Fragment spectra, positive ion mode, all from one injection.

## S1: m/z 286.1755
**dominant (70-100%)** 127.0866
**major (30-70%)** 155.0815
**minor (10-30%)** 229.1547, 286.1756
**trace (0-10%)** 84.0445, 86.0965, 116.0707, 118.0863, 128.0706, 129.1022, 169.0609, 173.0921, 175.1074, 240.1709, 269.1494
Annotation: Ion C13H24N3O4+, likely [M+H]+ of C13H23N3O4; structure open. Class: Polypeptides. Eluted at 1.0 min.
Ranked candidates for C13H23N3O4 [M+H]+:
  Gly-Pro-Leu, CC(C)CC(NC(=O)C1CCCN1C(=O)CN)C(=O)O, p=0.23
  Gly-Pro-Ile, CCC(C)C(NC(=O)C1CCCN1C(=O)CN)C(=O)O, p=0.19
  none of these, p=0.58
Fragment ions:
  m/z 86.0965 C5H12N+
  m/z 118.0863 C5H12NO2+
  m/z 127.0866 C6H11N2O+
  m/z 155.0815 C7H11N2O2+
  m/z 229.1547 C11H21N2O3+ (loss of C2H3NO)
  m/z 269.1494 C13H21N2O4+ (loss of NH3)
  m/z 286.1756 C13H24N3O4+ precursor

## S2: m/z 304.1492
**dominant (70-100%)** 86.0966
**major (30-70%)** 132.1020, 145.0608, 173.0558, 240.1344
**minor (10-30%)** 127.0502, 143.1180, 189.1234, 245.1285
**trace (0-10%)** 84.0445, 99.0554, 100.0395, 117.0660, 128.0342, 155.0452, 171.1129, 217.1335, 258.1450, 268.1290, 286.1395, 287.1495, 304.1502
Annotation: Ion C12H22N3O6+, likely [M+H]+ of C12H21N3O6; structure open. Class: Polypeptides. Eluted at 1.0 min.
Ranked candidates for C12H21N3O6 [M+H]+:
  Asp-Gly-Leu, CC(C)CC(NC(=O)CNC(=O)C(N)CC(=O)O)C(=O)O, p=0.17
  Asp-Gly-Ile, CCC(C)C(NC(=O)CNC(=O)C(N)CC(=O)O)C(=O)O, p=0.09
  none of these, p=0.74
Fragment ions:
  m/z 86.0966 C5H12N+
  m/z 99.0554 C4H7N2O+
  m/z 100.0395 C4H6NO2+
  m/z 117.0660 C4H9N2O2+
  m/z 127.0502 C5H7N2O2+
  m/z 128.0342 C5H6NO3+
  m/z 132.1020 C6H14NO2+
  m/z 143.1180 C7H15N2O+
  m/z 145.0608 C5H9N2O3+
  m/z 173.0558 C6H9N2O4+
  m/z 189.1234 C8H17N2O3+
  m/z 240.1344 C11H18N3O3+ (loss of CH2O2 + H2O)
  m/z 258.1450 C11H20N3O4+ (loss of CH2O2)
  m/z 286.1395 C12H20N3O5+ (loss of H2O)
  m/z 304.1502 C12H22N3O6+ precursor

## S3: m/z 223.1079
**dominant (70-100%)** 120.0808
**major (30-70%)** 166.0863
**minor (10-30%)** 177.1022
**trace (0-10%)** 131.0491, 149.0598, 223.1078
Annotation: Level 2: Glycyl-L-phenylalanine | C11H14N2O3 | [M+H]+ | NCC(=O)NC(Cc1ccccc1)C(=O)O. (Organic acids and derivatives / Carboxylic acids and derivatives). Eluted at 1.0 min.
Fragment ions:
  m/z 120.0808 C8H10N+ phenylalanine immonium
  m/z 131.0491 C9H7O+ (loss of C2H8N2O2)
  m/z 149.0598 C9H9O2+ from *C(Cc1ccccc1)C(=O)O
  m/z 166.0863 C9H12NO2+ from *NC(Cc1ccccc1)C(=O)O
  m/z 177.1022 C10H13N2O+ (loss of CH2O2)
  m/z 223.1078 C11H15N2O3+ precursor

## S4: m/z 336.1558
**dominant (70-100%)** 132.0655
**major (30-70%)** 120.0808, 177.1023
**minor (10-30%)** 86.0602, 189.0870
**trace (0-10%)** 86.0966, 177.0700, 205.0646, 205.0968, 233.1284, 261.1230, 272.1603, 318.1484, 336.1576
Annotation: The ion is C16H22N3O5+. Class: Carboxylic acids and derivatives. Eluted at 1.0 min.
Fragment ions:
  m/z 86.0602 C4H8NO+
  m/z 86.0966 C5H12N+
  m/z 120.0808 C8H10N+
  m/z 132.0655 C5H10NO3+
  m/z 177.1023 C10H13N2O+
  m/z 189.0870 C7H13N2O4+
  m/z 205.0646 C15H9O+
  m/z 205.0968 C11H13N2O2+
  m/z 336.1576 C16H22N3O5+ precursor

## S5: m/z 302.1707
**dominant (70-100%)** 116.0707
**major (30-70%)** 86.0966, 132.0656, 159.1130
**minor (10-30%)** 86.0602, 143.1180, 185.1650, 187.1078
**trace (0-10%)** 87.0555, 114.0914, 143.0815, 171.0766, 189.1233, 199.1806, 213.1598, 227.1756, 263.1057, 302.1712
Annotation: Ion C13H24N3O5+, likely [M+H]+ of C13H23N3O5; structure open. Class: Carboxylic acids and derivatives. Eluted at 1.1 min.
Fragment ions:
  m/z 86.0602 C4H8NO+
  m/z 86.0966 C5H12N+
  m/z 87.0555 C3H7N2O+
  m/z 114.0914 C6H12NO+
  m/z 116.0707 C5H10NO2+
  m/z 132.0656 C5H10NO3+
  m/z 143.1180 C7H15N2O+
  m/z 159.1130 C7H15N2O2+
  m/z 171.0766 C7H11N2O3+
  m/z 185.1650 C10H21N2O+
  m/z 187.1078 C8H15N2O3+
  m/z 189.1233 C8H17N2O3+
  m/z 199.1806 C11H23N2O+
  m/z 213.1598 C11H21N2O2+ (loss of C2H3NO3)
  m/z 302.1712 C13H24N3O5+ precursor

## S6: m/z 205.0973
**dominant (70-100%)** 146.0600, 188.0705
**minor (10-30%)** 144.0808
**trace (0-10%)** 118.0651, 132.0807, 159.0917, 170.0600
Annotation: Tryptophan, C11H12N2O2, [M+H]+, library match (level 2). SMILES C(=O)(O)C(N)Cc1c[nH]c2ccccc12 The spectrum does not separate it from O=C(O)CNCc1c[nH]c2ccccc12. (Indoles and derivatives). Eluted at 1.1 min.
Fragment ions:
  m/z 118.0651 C8H8N+ (loss of C3H5NO2)
  m/z 132.0807 C9H10N+ (loss of C2H3NO2)
  m/z 144.0808 C10H10N+ (loss of CH3NO2)
  m/z 146.0600 C9H8NO+ (loss of C2H5NO)
  m/z 159.0917 C10H11N2+ (loss of CH2O2)
  m/z 170.0600 C11H8NO+ (loss of H2O + NH3)
  m/z 188.0705 C11H10NO2+ (loss of NH3)

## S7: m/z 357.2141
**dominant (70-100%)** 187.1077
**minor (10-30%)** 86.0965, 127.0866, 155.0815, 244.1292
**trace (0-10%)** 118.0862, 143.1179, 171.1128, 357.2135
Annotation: Ion C16H29N4O5+, likely [M+H]+ of C16H28N4O5; structure open. Class: Polypeptides. Eluted at 1.1 min.
Ranked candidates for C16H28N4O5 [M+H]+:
  CC(C)CC(N)C(=O)NCC(=O)N1CCCC1C(=O)NC(C)C(=O)O (in silico), p=0.09
  CCC(C)C(N)C(=O)NCC(=O)N1CCCC1C(=O)NC(C)C(=O)O (in silico), p=0.08
  none of these, p=0.83
Fragment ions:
  m/z 86.0965 C5H12N+
  m/z 118.0862 C5H12NO2+
  m/z 127.0866 C6H11N2O+
  m/z 155.0815 C7H11N2O2+
  m/z 187.1077 C8H15N2O3+
  m/z 244.1292 C10H18N3O4+
  m/z 357.2135 C16H29N4O5+ precursor

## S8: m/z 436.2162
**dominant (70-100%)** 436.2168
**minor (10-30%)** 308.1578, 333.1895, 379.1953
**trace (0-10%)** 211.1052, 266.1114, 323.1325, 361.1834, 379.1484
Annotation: The ion is C18H31N5NaO6+. Class: Polypeptides. Possibly formed in the source. Eluted at 1.2 min.
Fragment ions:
  m/z 211.1052 C8H16N2NaO3+
  m/z 266.1114 C10H17N3NaO4+
  m/z 323.1325 C12H20N4NaO5+
  m/z 333.1895 C15H26N4NaO3+
  m/z 361.1834 C16H26N4NaO4+ (loss of C2H5NO2)
  m/z 379.1953 C16H28N4NaO5+ (loss of C2H3NO)
  m/z 436.2168 C18H31N5NaO6+ precursor

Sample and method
Organism or sample type: Pseudomonas sp. 1606
Mass spectrometer: Q Exactive
Preparation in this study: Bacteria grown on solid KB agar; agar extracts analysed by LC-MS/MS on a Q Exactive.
This injection: time: 48 h
Title: Pseud Bac interaction
Accession: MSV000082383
